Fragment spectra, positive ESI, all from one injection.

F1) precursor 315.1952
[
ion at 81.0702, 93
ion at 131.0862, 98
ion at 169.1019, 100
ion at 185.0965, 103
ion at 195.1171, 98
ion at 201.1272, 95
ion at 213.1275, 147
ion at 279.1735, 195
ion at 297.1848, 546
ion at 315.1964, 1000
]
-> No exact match. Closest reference: prostaglandin J2, CCCCCC(O)C=CC1=C(C=CCCCCC(=O)O)CCC1=O ([M+H-H2O]+ 317.2111), shifted by -2.0157 (-H2). That gives C20H27O3+. The link is tentative. It comes off at 530 s. CE 32.
Annotated peaks: 315.1964 C20H27O3+ (precursor) | 297.1848 C20H25O2+ (H2O lost) | 279.1735 C20H23O+ (2 H2O lost) | 213.1275 C15H17O+ (C5H10O2 lost) | 201.1272 C14H17O+ (C6H10O2 lost) | 195.1171 C15H15+ (C5H12O3 lost) | 185.0965 C13H13O+ (C7H14O2 lost) | 169.1019 C13H13+ (C7H14O3 lost) | 131.0862 C10H11+ (C10H16O3 lost) | 81.0702 C6H9+

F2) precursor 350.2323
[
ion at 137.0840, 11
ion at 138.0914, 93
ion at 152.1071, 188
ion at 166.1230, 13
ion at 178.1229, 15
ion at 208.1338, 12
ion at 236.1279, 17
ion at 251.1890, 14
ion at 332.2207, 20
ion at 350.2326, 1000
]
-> Composition C20H32NO4+; not identified further. Confidence 0.99. It comes off at 531 s. CE 32.
Annotated peaks: 350.2326 C20H32NO4+ (precursor) | 236.1279 C13H18NO3+ (C7H14O lost) | 208.1338 C12H18NO2+ (C8H14O2 lost) | 178.1229 C11H16NO+ (C9H16O3 lost) | 166.1230 C10H16NO+ (C10H16O3 lost) | 152.1071 C9H14NO+ (C11H18O3 lost) | 138.0914 C8H12NO+

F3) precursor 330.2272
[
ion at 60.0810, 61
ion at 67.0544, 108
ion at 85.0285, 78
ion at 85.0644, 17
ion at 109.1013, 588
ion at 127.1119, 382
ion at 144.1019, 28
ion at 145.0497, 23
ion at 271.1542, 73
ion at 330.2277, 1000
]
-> C17H32NO5+; most likely C17H31NO5 as [M+H]+. No structure assigned. Confidence 0.90. It comes off at 533 s. CE 32.
Annotated peaks: 330.2277 C17H32NO5+ (precursor) | 271.1542 C14H23O5+ (C3H9N lost) | 144.1019 C7H14NO2+ (C10H18O3 lost) | 127.1119 C8H15O+ | 109.1013 C8H13+ | 85.0285 C4H5O2+ | 67.0544 C5H7+ | 60.0810 C3H10N+

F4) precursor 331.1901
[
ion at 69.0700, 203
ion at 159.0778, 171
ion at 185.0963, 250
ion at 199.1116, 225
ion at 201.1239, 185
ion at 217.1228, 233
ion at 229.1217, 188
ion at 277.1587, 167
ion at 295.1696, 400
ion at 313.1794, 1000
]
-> No annotation. It comes off at 533 s. CE 32.

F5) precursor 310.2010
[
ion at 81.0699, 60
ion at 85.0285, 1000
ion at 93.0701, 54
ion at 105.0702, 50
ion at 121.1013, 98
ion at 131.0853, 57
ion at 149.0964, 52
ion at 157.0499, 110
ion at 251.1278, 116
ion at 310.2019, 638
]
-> Level 3: CAR 10:3 | C17H27NO4 | [M+H]+. It comes off at 533 s. CE 32.
Annotated peaks: 310.2019 C17H28NO4+ (precursor) | 251.1278 C14H19O4+ (C3H9N lost) | 157.0499 C7H9O4+ (C10H19N lost) | 149.0964 C10H13O+ (C7H15NO3 lost) | 131.0853 C10H11+ (C7H17NO4 lost) | 121.1013 C9H13+ (C8H15NO4 lost) | 105.0702 C8H9+ | 93.0701 C7H9+ | 85.0285 C4H5O2+ | 81.0699 C6H9+

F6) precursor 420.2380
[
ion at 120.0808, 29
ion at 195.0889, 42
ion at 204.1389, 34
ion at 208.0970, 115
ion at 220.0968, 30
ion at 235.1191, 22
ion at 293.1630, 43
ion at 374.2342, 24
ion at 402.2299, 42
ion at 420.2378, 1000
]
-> Composition C23H34NO6+; not identified further. Confidence 0.91. It comes off at 533 s. CE 32.
Annotated peaks: 420.2378 C23H34NO6+ (precursor) | 374.2342 C22H32NO4+ (CH2O2 lost) | 293.1630 C16H23NO4+• | 220.0968 C12H14NO3+ | 208.0970 C11H14NO3+ | 204.1389 C13H18NO+ | 195.0889 C10H13NO3+• | 120.0808 C8H10N+

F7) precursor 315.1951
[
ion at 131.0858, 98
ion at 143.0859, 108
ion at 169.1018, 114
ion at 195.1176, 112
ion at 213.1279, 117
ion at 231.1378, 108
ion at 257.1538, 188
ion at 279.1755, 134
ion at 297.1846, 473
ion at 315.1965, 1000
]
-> Composition C20H27O3+; not identified further. Confidence 1.00. It comes off at 534 s. CE 32.
Annotated peaks: 315.1965 C20H27O3+ (precursor) | 297.1846 C20H25O2+ (H2O lost) | 279.1755 C20H23O+ (2 H2O lost) | 257.1538 C17H21O2+ (C3H6O lost) | 231.1378 C15H19O2+ (C5H8O lost) | 213.1279 C15H17O+ (C5H10O2 lost) | 195.1176 C15H15+ (C5H12O3 lost) | 169.1018 C13H13+ (C7H14O3 lost) | 143.0859 C11H11+ (C9H16O3 lost) | 131.0858 C10H11+ (C10H16O3 lost)

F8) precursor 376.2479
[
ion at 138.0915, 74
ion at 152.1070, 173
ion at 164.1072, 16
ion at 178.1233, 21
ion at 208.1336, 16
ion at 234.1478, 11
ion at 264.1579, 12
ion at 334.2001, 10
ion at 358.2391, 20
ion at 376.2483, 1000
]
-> Composition C22H34NO4+; not identified further. Confidence 0.99. It comes off at 535 s. CE 32.
Annotated peaks: 376.2483 C22H34NO4+ (precursor) | 358.2391 C22H32NO3+ (H2O lost) | 208.1336 C12H18NO2+ (C10H16O2 lost) | 178.1233 C11H16NO+ (C11H18O3 lost) | 164.1072 C10H14NO+ | 152.1070 C9H14NO+ | 138.0915 C8H12NO+

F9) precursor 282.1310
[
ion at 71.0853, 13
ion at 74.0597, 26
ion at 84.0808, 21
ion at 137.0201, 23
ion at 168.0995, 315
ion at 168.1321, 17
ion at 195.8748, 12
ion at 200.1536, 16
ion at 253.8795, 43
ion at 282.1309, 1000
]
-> C12H21NNaO5+; most likely C12H21NO5 as [M+Na]+. No structure assigned. Confidence 0.96. It comes off at 536 s. CE 32.
Chance of each structure for C12H21NO5 [M+Na]+: COC(=O)C(CC(C)C)NC(=O)CCCC(=O)O, p=13% | something else, p=87%
Annotated peaks: 282.1309 C12H21NNaO5+ (precursor) | 168.0995 C7H15NNaO2+ (C5H6O3 lost) | 137.0201 C5H6NaO3+ (C7H15NO2 lost) | 84.0808 C5H10N+ (C7H11NaO5 lost) | 74.0597 C3H8NO+ | 71.0853 C5H11+

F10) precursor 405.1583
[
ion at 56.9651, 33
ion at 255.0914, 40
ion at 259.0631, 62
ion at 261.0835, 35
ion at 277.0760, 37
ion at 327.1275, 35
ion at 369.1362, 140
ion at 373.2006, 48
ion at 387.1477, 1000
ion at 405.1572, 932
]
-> No confident match or formula. It comes off at 538 s. CE 32.

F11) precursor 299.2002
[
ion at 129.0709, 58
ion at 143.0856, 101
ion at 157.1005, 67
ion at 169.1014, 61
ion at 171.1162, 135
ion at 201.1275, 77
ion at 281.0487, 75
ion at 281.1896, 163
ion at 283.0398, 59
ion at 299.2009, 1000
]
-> Composition C20H27O2+; not identified further. Confidence 1.00. It comes off at 538 s. CE 32.
Chance of each structure for C20H30O4 [M+H-2H2O]+: Prostaglandin J2, CCCCCC(O)C=CC1C(=O)C=CC1CC=CCCCC(=O)O, p=12% | something else, p=88%
Annotated peaks: 299.2009 C20H27O2+ (precursor) | 281.1896 C20H25O+ (H2O lost) | 201.1275 C14H17O+ (C6H10O lost) | 171.1162 C13H15+ (C7H12O2 lost) | 169.1014 C13H13+ (C7H14O2 lost) | 157.1005 C12H13+ (C8H14O2 lost) | 143.0856 C11H11+ (C9H16O2 lost) | 129.0709 C10H9+ (C10H18O2 lost)

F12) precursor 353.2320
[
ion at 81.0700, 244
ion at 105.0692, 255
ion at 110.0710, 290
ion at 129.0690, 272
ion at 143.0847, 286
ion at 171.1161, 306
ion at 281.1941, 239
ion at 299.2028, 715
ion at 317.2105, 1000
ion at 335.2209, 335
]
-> Composition C20H33O5+; not identified further. Confidence 1.00. It comes off at 538 s. CE 32.
Chance of each structure for C20H32O5 [M+H]+: PGI2, CCCCCC(O)C=CC1C(O)CC2OC(=CCCCC(=O)O)CC21, p=26% | Prostaglandin E2, CCCCCC(O)C=CC1C(O)CC(=O)C1CC=CCCCC(=O)O, p=5% | something else, p=69%
Annotated peaks: 335.2209 C20H31O4+ (H2O lost) | 317.2105 C20H29O3+ (2 H2O lost) | 171.1161 C13H15+ (C7H18O5 lost) | 143.0847 C11H11+ | 129.0690 C10H9+ | 105.0692 C8H9+ | 81.0700 C6H9+

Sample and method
Organism: Homo sapiens
Instrument: Thermo Q Exactive HF-X Orbitrap
Preparation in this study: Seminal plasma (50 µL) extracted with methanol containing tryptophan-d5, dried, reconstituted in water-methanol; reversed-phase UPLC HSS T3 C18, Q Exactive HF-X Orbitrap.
Birth outcome: Not-live birth
Clinical group: low semen quality
Material: seminal plasma
Sample: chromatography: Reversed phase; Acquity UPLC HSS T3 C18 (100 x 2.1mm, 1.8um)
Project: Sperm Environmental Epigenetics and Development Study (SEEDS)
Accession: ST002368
